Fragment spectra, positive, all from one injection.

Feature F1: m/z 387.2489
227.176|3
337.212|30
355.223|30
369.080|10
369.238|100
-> C19H35N2O6+; most likely C19H34N2O6 as [M+H]+. No structure assigned. Eluted at 3282 s.
Ranked candidates for C19H34N2O6 [M+H]+: 14% COC(=O)CCCCC(=O)NCCCCCCNC(=O)CCCCC(=O)O (in silico) | 86% something else

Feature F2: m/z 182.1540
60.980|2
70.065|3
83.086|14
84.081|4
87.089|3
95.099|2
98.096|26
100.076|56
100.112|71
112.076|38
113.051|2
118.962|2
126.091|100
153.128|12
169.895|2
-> C11H20NO+; most likely C11H19NO as [M+H]+. No structure assigned. Eluted at 3420 s.

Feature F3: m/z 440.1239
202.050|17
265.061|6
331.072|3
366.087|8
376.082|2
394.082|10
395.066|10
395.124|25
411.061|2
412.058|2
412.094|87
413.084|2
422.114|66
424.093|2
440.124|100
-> C25H18N3O5+; most likely C25H17N3O5 as [M+H]+. No structure assigned. Eluted at 3537 s.

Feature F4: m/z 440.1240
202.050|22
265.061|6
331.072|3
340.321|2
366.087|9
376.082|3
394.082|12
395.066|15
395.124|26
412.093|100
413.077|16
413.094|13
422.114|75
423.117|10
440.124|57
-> C25H18N3O5+; most likely C25H17N3O5 as [M+H]+. No structure assigned. Eluted at 3727 s.

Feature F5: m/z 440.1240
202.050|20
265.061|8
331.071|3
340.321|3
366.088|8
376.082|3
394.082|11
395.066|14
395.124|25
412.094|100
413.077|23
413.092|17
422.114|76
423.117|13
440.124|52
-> C25H18N3O5+; most likely C25H17N3O5 as [M+H]+. No structure assigned. Eluted at 3790 s.

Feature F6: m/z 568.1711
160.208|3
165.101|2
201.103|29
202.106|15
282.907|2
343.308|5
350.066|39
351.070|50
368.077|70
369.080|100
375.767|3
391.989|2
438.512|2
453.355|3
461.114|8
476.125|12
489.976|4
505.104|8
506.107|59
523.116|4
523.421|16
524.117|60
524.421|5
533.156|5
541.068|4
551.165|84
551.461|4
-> Ion C30H21F3N7O2+; neutral C30H20F3N7O2, RDBE 23; structure open. Eluted at 3845 s.

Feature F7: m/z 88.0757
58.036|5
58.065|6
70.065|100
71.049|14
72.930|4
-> The ion is C4H10NO+. Eluted at 3536 s.
Ranked candidates for C4H9NO [M+H]+: 5% 3-methylazetidin-2-ol, CC1CNC1O | 5% 3-aminobut-3-en-2-ol, C=C(N)C(C)O | 5% 2-(1-Aziridinyl)ethanol, OCCN1CC1 | 4% 2-aminobut-3-en-2-ol, C=CC(C)(N)O | 81% something else

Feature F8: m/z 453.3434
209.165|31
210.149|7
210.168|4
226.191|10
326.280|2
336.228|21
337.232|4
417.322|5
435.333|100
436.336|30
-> The ion is C24H45N4O4+. Class: Lactams. Eluted at 3608 s.

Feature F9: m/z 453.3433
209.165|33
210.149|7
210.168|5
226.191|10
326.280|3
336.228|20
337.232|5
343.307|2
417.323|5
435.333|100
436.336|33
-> The ion is C24H45N4O4+. Class: Lactams. Eluted at 3482 s.

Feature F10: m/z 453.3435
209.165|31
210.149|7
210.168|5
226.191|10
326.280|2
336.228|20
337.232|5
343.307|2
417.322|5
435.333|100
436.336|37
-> The ion is C24H45N4O4+. Class: Lactams. Eluted at 3731 s.

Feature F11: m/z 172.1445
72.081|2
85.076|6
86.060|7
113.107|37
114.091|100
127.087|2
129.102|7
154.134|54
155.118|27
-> C8H18N3O+; most likely C8H17N3O as [M+H]+. No structure assigned. Class: Carboxylic acids and derivatives. Eluted at 3571 s.

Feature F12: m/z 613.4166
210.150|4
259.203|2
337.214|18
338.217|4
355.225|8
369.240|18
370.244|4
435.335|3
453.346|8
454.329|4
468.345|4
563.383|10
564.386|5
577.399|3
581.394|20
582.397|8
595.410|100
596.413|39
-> C31H57N4O8+; most likely C31H56N4O8 as [M+H]+. No structure assigned. Class: Fatty Acyls. Eluted at 3381 s.
Ranked candidates for C31H56N4O8 [M+H]+: 16% COC(=O)CCCCC(=O)NCCCCCCNC(=O)CCCCC(=O)NCCCCCCNC(=O)CCCCC(=O)O (in silico) | 84% something else

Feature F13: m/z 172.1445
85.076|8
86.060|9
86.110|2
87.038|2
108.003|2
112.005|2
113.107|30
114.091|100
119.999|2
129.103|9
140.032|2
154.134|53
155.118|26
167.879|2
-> C8H18N3O+; most likely C8H17N3O as [M+H]+. No structure assigned. Class: Carboxylic acids and derivatives. Eluted at 3341 s.

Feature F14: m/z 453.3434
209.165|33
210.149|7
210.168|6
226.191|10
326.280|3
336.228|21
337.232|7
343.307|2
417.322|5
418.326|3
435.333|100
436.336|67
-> The ion is C24H45N4O4+. Class: Lactams. Eluted at 3795 s.

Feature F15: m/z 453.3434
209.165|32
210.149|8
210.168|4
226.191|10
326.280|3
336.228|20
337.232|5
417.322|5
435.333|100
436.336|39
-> The ion is C24H45N4O4+. Class: Lactams. Eluted at 3417 s.

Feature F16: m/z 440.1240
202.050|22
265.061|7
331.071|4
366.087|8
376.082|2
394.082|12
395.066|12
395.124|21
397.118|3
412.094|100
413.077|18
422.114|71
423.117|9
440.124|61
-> C25H18N3O5+; most likely C25H17N3O5 as [M+H]+. No structure assigned. Eluted at 3599 s.

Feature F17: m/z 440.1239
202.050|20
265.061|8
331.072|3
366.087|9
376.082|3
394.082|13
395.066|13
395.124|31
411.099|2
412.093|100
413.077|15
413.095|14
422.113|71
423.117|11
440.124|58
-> C25H18N3O5+; most likely C25H17N3O5 as [M+H]+. No structure assigned. Eluted at 3662 s.

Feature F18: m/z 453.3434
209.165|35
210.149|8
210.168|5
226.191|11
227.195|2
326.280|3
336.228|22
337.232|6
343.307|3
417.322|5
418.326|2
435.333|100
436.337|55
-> The ion is C24H45N4O4+. Class: Lactams. Eluted at 3669 s.

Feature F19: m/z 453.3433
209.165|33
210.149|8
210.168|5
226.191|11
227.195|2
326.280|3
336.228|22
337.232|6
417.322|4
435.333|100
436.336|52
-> The ion is C24H45N4O4+. Class: Lactams. Eluted at 3546 s.

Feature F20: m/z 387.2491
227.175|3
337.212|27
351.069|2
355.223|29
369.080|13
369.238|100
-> C19H35N2O6+; most likely C19H34N2O6 as [M+H]+. No structure assigned. Eluted at 3346 s.
Ranked candidates for C19H34N2O6 [M+H]+: 14% COC(=O)CCCCC(=O)NCCCCCCNC(=O)CCCCC(=O)O (in silico) | 86% something else

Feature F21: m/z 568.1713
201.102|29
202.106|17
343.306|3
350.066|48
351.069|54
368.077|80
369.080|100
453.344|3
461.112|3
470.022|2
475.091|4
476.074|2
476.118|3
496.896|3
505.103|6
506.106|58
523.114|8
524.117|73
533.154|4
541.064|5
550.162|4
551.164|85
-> Formula C24H22FN9O7 ([M+H]+), rings plus double bonds: 18. No structure assigned. Eluted at 3493 s.

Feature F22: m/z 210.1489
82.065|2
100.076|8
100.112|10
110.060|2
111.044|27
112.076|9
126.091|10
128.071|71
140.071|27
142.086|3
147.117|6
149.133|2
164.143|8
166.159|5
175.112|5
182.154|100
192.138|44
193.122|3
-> The ion is C12H20NO2+. Eluted at 3419 s.

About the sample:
Source given for the study: environmental samples
MS platform: LTQ Orbitrap Velos Pro
Preparation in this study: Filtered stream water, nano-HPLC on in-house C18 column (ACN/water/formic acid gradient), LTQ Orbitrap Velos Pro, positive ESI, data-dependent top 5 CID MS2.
Treatment: DBNPA biocide
Time: day 21
Material: stream water
Health: hydraulic fracturing impacted
Microcosm type: biotic
Setting: Laurel stream
Data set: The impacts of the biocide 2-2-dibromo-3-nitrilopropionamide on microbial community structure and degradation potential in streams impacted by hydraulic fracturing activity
Keywords: DBNPA, small molecule, bromine, stream water, fracking, metabolite
